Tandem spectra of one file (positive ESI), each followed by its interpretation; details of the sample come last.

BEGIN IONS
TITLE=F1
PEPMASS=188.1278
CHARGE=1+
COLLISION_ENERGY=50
172.096 999 C8H14NO3+ (CH4 lost)
149.980 892
98.060 960 C5H8NO+ (C4H10O2 lost)
43.977 935
END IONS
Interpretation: Composition C9H18NO3+; not identified further. (p = 0.96). Retention time: 4.8 min.

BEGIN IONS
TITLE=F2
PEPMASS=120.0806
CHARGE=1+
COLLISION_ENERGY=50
120.081 999 precursor
118.065 9
103.054 350 C8H7+ (NH3 lost)
95.049 9
93.070 72 C7H9+ (HCN lost)
91.054 40 C7H7+ (CH3N lost)
77.038 15 C6H5+ (C2H5N lost)
42.034 9
END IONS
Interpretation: Composition C8H10N+; not identified further. Possibly formed in the source. (p = 1.00). Retention time: 4.8 min.

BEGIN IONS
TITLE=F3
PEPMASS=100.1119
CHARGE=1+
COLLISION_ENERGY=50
100.112 999 precursor
83.085 352 C6H11+ (NH3 lost)
55.054 302 C4H7+ (C2H7N lost)
END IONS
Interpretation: Composition C6H14N+; not identified further. (p = 1.00). Retention time: 4.7 min.

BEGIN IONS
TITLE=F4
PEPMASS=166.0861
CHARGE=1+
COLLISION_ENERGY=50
166.086 32 precursor
131.049 22 C9H7O+ (H2O + NH3 lost)
120.081 999 C8H10N+ (CH2O2 lost)
107.049 25 C7H7O+ (C2H5NO lost)
103.054 88 C8H7+ (CH5NO2 lost)
END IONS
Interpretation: Level 2: Phenylalanine | C9H11NO2 | [M+H]+ | NC(Cc1ccccc1)C(=O)O. Retention time: 4.7 min.

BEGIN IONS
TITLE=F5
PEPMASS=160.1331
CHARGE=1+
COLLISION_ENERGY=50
160.133 968 precursor
101.060 999 C5H9O2+ (C3H9N lost)
83.049 119 C5H7O+ (C3H11NO lost)
73.065 79 C4H9O+ (C4H9NO lost)
60.081 751 C3H10N+
59.049 111 C3H7O+
57.034 120 C3H5O+
55.054 537 C4H7+
43.018 51 C2H3O+
END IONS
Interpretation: Composition C8H18NO2+; not identified further. (p = 1.00). Retention time: 4.8 min.

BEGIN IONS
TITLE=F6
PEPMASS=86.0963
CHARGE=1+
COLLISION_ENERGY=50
86.097 652 precursor
44.049 999 C2H6N+ (C3H6 lost)
43.054 298 C3H7+ (C2H5N lost)
42.034 109 C2H4N+ (C3H8 lost)
41.039 185 C3H5+ (C2H7N lost)
END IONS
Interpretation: Composition C5H12N+; not identified further. Possibly formed in the source. (p = 1.00). Retention time: 4.7 min.

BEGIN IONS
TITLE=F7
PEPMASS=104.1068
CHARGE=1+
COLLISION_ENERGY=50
104.107 999 precursor
92.018 35
60.081 203 C3H10N+ (C2H4O lost)
58.065 52 C3H8N+ (C2H6O lost)
45.034 85 C2H5O+ (C3H9N lost)
END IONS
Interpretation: Composition C5H14NO+; not identified further. Class: Organonitrogen compounds. (p = 1.00). Retention time: 4.7 min.

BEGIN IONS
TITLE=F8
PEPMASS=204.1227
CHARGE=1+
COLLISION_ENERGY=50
204.123 170 precursor
145.049 68 C6H9O4+ (C3H9N lost)
144.102 27
85.028 999 C4H5O2+
60.081 133 C3H10N+
END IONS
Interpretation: Composition C9H18NO4+; not identified further. Class: Carboxylic acids and derivatives. (p = 1.00). Retention time: 4.7 min.

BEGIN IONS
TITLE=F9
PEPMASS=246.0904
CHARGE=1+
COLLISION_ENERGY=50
246.090 727 precursor
187.017 908 C6H7N2O3S+ (C3H9N lost)
169.007 558 C6H5N2O2S+ (C3H11NO lost)
143.028 565 C5H7N2OS+
141.012 301 C5H5N2OS+
82.029 999 C4H4NO+
60.081 913 C3H10N+
END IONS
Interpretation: Composition C9H16N3O3S+; not identified further. Class: Carboxylic acids and derivatives. (p = 0.99). Retention time: 4.8 min.
Structure candidates for C9H15N3O3S [M+H]+, most likely first: C[N+](C)(C)C(CC1NC(=S)NC1=O)C(=O)[O-] (in silico) (0.08) | C[N+](C)(C)C(C(=O)[O-])C(O)c1c[nH]c(=S)[nH]1 (0.06) | other (0.86)

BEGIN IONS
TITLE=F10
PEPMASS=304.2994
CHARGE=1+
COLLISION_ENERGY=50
304.300 494 precursor
212.237 238 C14H30N+ (C7H8 lost)
91.054 999 C7H7+
58.065 405 C3H8N+
END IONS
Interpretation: Benzododecinium, CCCCCCCCCCCC[N+](C)(C)Cc1ccccc1 or a close isomer (C21H38N, [M]+). Class: Benzene and substituted derivatives. (p = 0.97). Retention time: 4.7 min.
Structure candidates for C21H38N [M]+, most likely first: Benzododecinium, CCCCCCCCCCCC[N+](C)(C)Cc1ccccc1 (0.97) | other (0.03)

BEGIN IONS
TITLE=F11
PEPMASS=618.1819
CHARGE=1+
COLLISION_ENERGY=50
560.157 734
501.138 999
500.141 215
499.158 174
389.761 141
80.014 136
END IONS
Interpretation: Unassigned. Retention time: 4.8 min.

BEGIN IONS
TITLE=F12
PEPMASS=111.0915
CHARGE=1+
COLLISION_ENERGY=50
111.092 999 precursor
96.917 23
83.060 28 C4H7N2+ (C2H4 lost)
82.053 31
70.065 183 C4H8N+ (C2H3N lost)
42.034 28 C2H4N+ (C4H7N lost)
END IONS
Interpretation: Composition C6H11N2+; not identified further. (p = 1.00). Retention time: 4.8 min.

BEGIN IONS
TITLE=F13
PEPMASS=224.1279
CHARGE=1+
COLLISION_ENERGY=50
224.128 301 precursor
165.055 578 C9H9O3+ (C3H9N lost)
147.044 309 C9H7O2+ (C3H11NO lost)
123.044 999 C7H7O2+
121.065 23
119.049 365 C8H7O+
95.049 238 C6H7O+
91.054 50 C7H7+
60.081 919 C3H10N+
END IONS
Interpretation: Composition C12H18NO3+; not identified further. Class: Carboxylic acids and derivatives. (p = 1.00). Retention time: 4.7 min.

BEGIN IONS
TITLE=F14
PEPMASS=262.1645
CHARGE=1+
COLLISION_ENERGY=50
262.165 280 precursor
185.079 24
145.050 79 C6H9O4+
144.102 26
111.086 21
103.039 50 C4H7O3+
89.082 21
85.028 999 C4H5O2+
60.081 93 C3H10N+
59.049 131 C3H7O+
END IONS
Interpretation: acylcarnitine; CAR 5:0;O; C12H23NO5; [M+H]+. The places of the oxygens and of any double bond are not determined. Retention time: 4.7 min.

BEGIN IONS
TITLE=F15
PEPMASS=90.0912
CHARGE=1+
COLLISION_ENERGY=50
90.091 406 precursor
72.081 319 C4H10N+ (H2O lost)
44.049 999 C2H6N+ (C2H6O lost)
END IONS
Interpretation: Ion C4H12NO+, likely [M+H]+ of C4H11NO; structure open. (p = 0.99). Retention time: 4.8 min.
Structure candidates for C4H11NO [M+H]+, most likely first: Dimethylethanolamine, CN(C)CCO (0.38) | 2-(ethylamino)ethanol, CCNCCO (0.12) | 3-(methylamino)propan-1-ol, CNCCCO (0.04) | other (0.46)

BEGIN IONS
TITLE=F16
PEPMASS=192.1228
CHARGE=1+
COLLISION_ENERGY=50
192.123 999 precursor
146.118 175 C7H16NO2+ (CH2O2 lost)
75.972 130
60.081 449 C3H10N+
48.073 116
47.012 120 CH3O2+
45.034 230 C2H5O+
END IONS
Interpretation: Composition C8H18NO4+; not identified further. (p = 0.99). Retention time: 4.7 min.

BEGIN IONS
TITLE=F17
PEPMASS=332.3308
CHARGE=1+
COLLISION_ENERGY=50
332.331 588 precursor
240.269 258 C16H34N+ (C7H8 lost)
91.054 999 C7H7+
58.065 427 C3H8N+
END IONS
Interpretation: Benzyl-dimethyl-tetradecylammonium, CCCCCCCCCCCCCC[N+](C)(C)Cc1ccccc1 or a close isomer (C23H42N, [M]+). Class: Benzene and substituted derivatives. (p = 0.97). Retention time: 4.7 min.
Structure candidates for C23H42N [M]+, most likely first: Benzyl-dimethyl-tetradecylammonium, CCCCCCCCCCCCCC[N+](C)(C)Cc1ccccc1 (0.97) | other (0.03)

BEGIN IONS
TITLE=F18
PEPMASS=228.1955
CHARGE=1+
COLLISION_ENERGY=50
109.102 494 C8H13+
97.102 437 C7H13+
95.085 999 C7H11+
81.070 635 C6H9+
67.054 499 C5H7+
57.070 469 C4H9+
55.054 535 C4H7+
END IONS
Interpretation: Composition C13H26NO2+; not identified further. (p = 1.00). Retention time: 4.7 min.

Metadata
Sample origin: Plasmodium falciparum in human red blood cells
Acquired on: Thermo Orbitrap Exploris 240
Strain: PfD7-GFP
Material: red blood cells
Time: 8 h
Treatment: vehicle (DMSO)
Health: infected
Sample: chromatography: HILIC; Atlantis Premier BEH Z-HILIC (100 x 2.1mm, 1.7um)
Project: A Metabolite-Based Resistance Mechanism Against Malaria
